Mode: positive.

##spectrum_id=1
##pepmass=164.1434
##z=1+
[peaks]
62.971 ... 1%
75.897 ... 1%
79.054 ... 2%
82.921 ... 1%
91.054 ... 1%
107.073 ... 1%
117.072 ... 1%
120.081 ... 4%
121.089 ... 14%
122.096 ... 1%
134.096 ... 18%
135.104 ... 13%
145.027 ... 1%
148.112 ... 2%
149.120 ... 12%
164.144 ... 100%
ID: Likely formula C11H17N ([M+H]+, ion C11H18N+). Class: Pyridines and derivatives. Eluted at 14.6 min.
Annotated peaks: 164.144: C11H18N+ (precursor); 149.120: C10H15N+•; 148.112: C10H14N+ (loss of CH4); 135.104: C9H13N+•; 134.096: C9H12N+ (loss of C2H6); 122.096: C8H12N+ (loss of C3H6); 121.089: C8H11N+•; 120.081: C8H10N+ (loss of C3H8); 91.054: C7H7+ (loss of C4H11N); 79.054: C6H7+ (loss of C5H11N)

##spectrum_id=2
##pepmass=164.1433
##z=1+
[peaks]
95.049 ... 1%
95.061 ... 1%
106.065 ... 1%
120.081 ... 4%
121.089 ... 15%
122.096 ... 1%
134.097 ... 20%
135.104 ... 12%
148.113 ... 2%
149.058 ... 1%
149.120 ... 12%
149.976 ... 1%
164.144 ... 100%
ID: Likely formula C11H17N ([M+H]+, ion C11H18N+). Eluted at 14.0 min.
Annotated peaks: 164.144: C11H18N+ (precursor); 149.120: C10H15N+•; 148.113: C10H14N+ (loss of CH4); 135.104: C9H13N+•; 134.097: C9H12N+ (loss of C2H6); 122.096: C8H12N+ (loss of C3H6); 121.089: C8H11N+•; 120.081: C8H10N+ (loss of C3H8); 106.065: C7H8N+ (loss of C4H10)

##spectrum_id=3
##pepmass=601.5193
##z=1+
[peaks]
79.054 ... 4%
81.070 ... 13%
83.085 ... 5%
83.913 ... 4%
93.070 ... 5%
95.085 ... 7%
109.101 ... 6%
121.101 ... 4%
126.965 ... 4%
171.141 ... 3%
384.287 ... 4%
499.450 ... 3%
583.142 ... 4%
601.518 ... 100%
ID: Ion formula C39H69O4+; adduct and structure open. Eluted at 15.2 min.
Annotated peaks: 601.518: C39H69O4+ (precursor); 499.450: C34H59O2+; 121.101: C9H13+; 109.101: C8H13+; 95.085: C7H11+; 93.070: C7H9+; 83.085: C6H11+; 81.070: C6H9+; 79.054: C6H7+

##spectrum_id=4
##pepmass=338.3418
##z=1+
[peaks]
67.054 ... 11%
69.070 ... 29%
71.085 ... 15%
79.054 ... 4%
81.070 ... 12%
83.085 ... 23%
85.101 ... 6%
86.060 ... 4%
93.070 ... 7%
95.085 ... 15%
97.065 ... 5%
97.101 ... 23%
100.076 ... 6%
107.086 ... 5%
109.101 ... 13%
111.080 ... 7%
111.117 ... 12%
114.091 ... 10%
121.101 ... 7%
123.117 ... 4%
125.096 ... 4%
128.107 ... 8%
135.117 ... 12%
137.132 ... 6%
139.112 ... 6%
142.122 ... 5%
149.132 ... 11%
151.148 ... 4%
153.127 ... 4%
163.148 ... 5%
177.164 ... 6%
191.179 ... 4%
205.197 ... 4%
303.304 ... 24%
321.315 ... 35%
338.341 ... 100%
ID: Lipid FA 22:1 amide (C22H43NO, [M+H]+), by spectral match. Eluted at 14.4 min.
Annotated peaks: 338.341: C22H44NO+ (precursor); 321.315: C22H41O+ (loss of NH3); 303.304: C22H39+ (loss of H2O + NH3); 177.164: C13H21+; 163.148: C12H19+; 153.127: C10H17O+; 151.148: C11H19+; 149.132: C11H17+; 142.122: C8H16NO+; 139.112: C9H15O+; 137.132: C10H17+; 135.117: C10H15+; 128.107: C7H14NO+; 125.096: C8H13O+; 123.117: C9H15+; 121.101: C9H13+; 114.091: C6H12NO+; 111.117: C8H15+; 111.080: C7H11O+; 109.101: C8H13+; 107.086: C8H11+; 100.076: C5H10NO+; 97.101: C7H13+; 97.065: C6H9O+; 95.085: C7H11+; 93.070: C7H9+; 86.060: C4H8NO+; 85.101: C6H13+; 83.085: C6H11+; 81.070: C6H9+; 71.085: C5H11+; 69.070: C5H9+; 67.054: C5H7+

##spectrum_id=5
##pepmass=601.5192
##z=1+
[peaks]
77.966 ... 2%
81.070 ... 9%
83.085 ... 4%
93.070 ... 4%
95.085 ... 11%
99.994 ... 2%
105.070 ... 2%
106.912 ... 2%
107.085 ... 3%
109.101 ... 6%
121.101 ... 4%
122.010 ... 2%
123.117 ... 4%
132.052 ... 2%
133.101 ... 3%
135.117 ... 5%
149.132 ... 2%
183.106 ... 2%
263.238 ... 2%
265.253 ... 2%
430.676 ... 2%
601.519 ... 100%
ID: Likely formula C39H70O5 ([M+H-H2O]+, ion C39H69O4+). Eluted at 13.8 min.
Annotated peaks: 601.519: C39H69O4+ (precursor); 265.253: C18H33O+; 149.132: C11H17+; 135.117: C10H15+; 133.101: C10H13+; 123.117: C9H15+; 121.101: C9H13+; 109.101: C8H13+; 107.085: C8H11+; 105.070: C8H9+; 95.085: C7H11+; 93.070: C7H9+; 83.085: C6H11+; 81.070: C6H9+

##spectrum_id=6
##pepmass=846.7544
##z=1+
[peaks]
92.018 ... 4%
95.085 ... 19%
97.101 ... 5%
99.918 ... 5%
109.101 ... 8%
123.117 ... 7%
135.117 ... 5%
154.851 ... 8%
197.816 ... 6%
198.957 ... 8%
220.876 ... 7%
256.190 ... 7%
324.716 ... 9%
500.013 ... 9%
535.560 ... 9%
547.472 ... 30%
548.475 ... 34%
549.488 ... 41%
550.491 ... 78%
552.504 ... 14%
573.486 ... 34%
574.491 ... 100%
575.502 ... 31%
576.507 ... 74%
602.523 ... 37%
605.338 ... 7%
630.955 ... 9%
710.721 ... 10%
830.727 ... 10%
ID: Level 3: TG 50:3 | C53H96O6 | [M+NH4]+. Eluted at 13.5 min.
Annotated peaks: 575.502: C37H67O4+; 573.486: C37H65O4+; 549.488: C35H65O4+; 547.472: C35H63O4+; 256.190: C14H26NO3+; 135.117: C10H15+; 123.117: C9H15+; 109.101: C8H13+; 97.101: C7H13+; 95.085: C7H11+

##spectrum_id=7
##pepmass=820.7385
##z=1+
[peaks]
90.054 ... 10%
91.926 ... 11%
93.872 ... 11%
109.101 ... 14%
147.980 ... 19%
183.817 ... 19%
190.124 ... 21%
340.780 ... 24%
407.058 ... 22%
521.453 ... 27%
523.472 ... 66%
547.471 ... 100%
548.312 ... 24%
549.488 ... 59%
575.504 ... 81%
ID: Ion formula C51H98NO6+; adduct and structure open. Eluted at 15.3 min.
Annotated peaks: 575.504: C37H67O4+; 549.488: C35H65O4+; 547.471: C35H63O4+; 523.472: C33H63O4+; 109.101: C8H13+

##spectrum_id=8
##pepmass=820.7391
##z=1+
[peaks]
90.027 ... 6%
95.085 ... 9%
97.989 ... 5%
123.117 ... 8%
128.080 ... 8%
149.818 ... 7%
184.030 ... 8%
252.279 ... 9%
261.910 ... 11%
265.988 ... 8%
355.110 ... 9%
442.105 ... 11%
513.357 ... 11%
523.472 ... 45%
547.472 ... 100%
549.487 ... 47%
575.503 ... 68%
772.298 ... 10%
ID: triacylglycerol; TG 48:2; C51H94O6; [M+NH4]+. Sum composition; the individual chains are not resolved. Eluted at 13.6 min.
Annotated peaks: 575.503: C37H67O4+; 549.487: C35H65O4+; 547.472: C35H63O4+; 523.472: C33H63O4+; 123.117: C9H15+; 95.085: C7H11+

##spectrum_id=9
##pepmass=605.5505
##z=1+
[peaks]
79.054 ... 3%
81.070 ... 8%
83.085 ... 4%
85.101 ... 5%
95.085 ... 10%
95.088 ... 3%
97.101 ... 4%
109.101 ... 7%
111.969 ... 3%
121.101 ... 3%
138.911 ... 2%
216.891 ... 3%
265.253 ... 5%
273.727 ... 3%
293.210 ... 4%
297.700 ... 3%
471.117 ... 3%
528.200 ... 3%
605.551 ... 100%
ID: Ion formula C39H73O4+; adduct and structure open. Eluted at 13.7 min.
Annotated peaks: 605.551: C39H73O4+ (precursor); 293.210: C18H29O3+; 265.253: C18H33O+; 121.101: C9H13+; 109.101: C8H13+; 97.101: C7H13+; 95.085: C7H11+; 85.101: C6H13+; 83.085: C6H11+; 81.070: C6H9+; 79.054: C6H7+

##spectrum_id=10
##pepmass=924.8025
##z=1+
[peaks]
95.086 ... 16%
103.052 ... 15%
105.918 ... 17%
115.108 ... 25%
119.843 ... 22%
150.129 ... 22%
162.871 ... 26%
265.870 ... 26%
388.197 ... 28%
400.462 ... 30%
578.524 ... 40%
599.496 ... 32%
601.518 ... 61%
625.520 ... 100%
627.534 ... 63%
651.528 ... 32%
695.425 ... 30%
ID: triacylglycerol; TG 56:6; C59H102O6; [M+NH4]+. Only the total of carbons and double bonds is known. Eluted at 15.2 min.
Annotated peaks: 627.534: C41H71O4+; 625.520: C41H69O4+; 601.518: C39H69O4+; 95.086: C7H11+

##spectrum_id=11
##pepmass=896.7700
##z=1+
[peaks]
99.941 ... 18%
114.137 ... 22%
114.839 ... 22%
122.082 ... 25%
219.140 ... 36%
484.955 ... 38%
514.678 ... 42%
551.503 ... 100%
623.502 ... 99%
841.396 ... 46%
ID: [M+NH4]+ of TG 54:6, C57H98O6 (rule-based lipid annotation). Sum composition; the individual chains are not resolved. Eluted at 15.3 min.
Annotated peaks: 623.502: C41H67O4+; 551.503: C35H67O4+

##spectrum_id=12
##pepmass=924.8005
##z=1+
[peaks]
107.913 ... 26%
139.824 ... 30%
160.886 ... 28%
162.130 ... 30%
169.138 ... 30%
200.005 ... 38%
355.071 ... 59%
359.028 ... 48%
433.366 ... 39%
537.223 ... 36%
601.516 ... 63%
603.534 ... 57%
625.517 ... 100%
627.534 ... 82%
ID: Level 3: TG 56:6 | C59H102O6 | [M+NH4]+. Sum composition; the individual chains are not resolved. Eluted at 14.7 min.
Annotated peaks: 627.534: C41H71O4+; 625.517: C41H69O4+; 603.534: C39H71O4+; 433.366: C28H49O3+

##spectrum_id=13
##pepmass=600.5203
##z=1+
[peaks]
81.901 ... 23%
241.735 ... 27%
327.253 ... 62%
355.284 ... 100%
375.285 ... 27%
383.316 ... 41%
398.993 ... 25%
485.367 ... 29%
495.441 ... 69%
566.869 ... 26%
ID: Tentative composition C35H70NO6+. Eluted at 17.9 min.
Annotated peaks: 495.441: C31H59O4+; 383.316: C23H43O4+; 355.284: C21H39O4+; 327.253: C19H35O4+

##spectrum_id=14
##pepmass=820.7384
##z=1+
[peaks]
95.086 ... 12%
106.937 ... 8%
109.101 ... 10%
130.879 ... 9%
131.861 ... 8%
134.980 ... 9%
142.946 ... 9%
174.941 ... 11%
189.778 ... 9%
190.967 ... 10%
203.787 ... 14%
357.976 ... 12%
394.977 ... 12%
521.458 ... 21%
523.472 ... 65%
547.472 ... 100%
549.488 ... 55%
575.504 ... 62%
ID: triacylglycerol; TG 48:2; C51H94O6; [M+NH4]+. Only the total of carbons and double bonds is known. Eluted at 14.1 min.
Annotated peaks: 575.504: C37H67O4+; 549.488: C35H65O4+; 547.472: C35H63O4+; 523.472: C33H63O4+; 109.101: C8H13+; 95.086: C7H11+

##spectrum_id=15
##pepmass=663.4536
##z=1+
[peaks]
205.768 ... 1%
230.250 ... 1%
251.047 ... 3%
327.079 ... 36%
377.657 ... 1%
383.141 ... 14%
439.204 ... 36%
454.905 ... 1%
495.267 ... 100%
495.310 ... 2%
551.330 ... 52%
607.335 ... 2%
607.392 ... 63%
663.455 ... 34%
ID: Putatively Tris(2,4-di-tert-butylphenyl)phosphate (C42H63O4P, [M+H]+): CC(C)(C)c1ccc(OP(=O)(Oc2ccc(C(C)(C)C)cc2C(C)(C)C)Oc2ccc(C(C)(C)C)cc2C(C)(C)C)c(C(C)(C)C)c1 No standard was run, so an isomer is possible. Eluted at 15.5 min.
Annotated peaks: 663.455: C42H64O4P+ (precursor); 495.267: C30H40O4P+

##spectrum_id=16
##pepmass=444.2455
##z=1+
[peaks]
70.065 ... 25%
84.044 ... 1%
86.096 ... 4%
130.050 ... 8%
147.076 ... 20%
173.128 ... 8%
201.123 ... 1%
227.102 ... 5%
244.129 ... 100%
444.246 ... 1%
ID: Likely formula C19H33N5O7 ([M+H]+, ion C19H34N5O7+). Eluted at 17.5 min.
Annotated peaks: 444.246: C19H34N5O7+ (precursor); 244.129: C10H18N3O4+; 227.102: C10H15N2O4+; 173.128: C8H17N2O2+; 147.076: C5H11N2O3+; 130.050: C5H8NO3+; 86.096: C5H12N+; 70.065: C4H8N+

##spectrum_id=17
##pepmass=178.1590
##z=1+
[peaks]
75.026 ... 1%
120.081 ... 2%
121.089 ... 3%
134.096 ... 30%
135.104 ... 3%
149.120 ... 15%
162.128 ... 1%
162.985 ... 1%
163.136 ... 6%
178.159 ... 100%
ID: Likely formula C12H19N ([M+H]+, ion C12H20N+). Eluted at 14.1 min.
Annotated peaks: 178.159: C12H20N+ (precursor); 163.136: C11H17N+•; 162.128: C11H16N+ (loss of CH4); 149.120: C10H15N+•; 134.096: C9H12N+ (loss of C3H8); 120.081: C8H10N+ (loss of C4H10)

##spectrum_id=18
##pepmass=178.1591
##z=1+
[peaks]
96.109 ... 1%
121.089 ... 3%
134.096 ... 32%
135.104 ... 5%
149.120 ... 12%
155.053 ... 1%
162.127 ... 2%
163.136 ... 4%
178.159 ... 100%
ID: Likely formula C12H19N ([M+H]+, ion C12H20N+). Eluted at 14.5 min.
Annotated peaks: 178.159: C12H20N+ (precursor); 163.136: C11H17N+•; 162.127: C11H16N+ (loss of CH4); 149.120: C10H15N+•; 135.104: C9H13N+•; 134.096: C9H12N+ (loss of C3H8)

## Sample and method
MS platform: Orbitrap Fusion Lumos
Preparation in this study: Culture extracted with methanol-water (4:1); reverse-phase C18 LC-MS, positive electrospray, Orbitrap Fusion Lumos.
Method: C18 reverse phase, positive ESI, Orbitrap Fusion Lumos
Extract: methanol-water (4:1)
Run type: medium control
Material: culture
Treatment: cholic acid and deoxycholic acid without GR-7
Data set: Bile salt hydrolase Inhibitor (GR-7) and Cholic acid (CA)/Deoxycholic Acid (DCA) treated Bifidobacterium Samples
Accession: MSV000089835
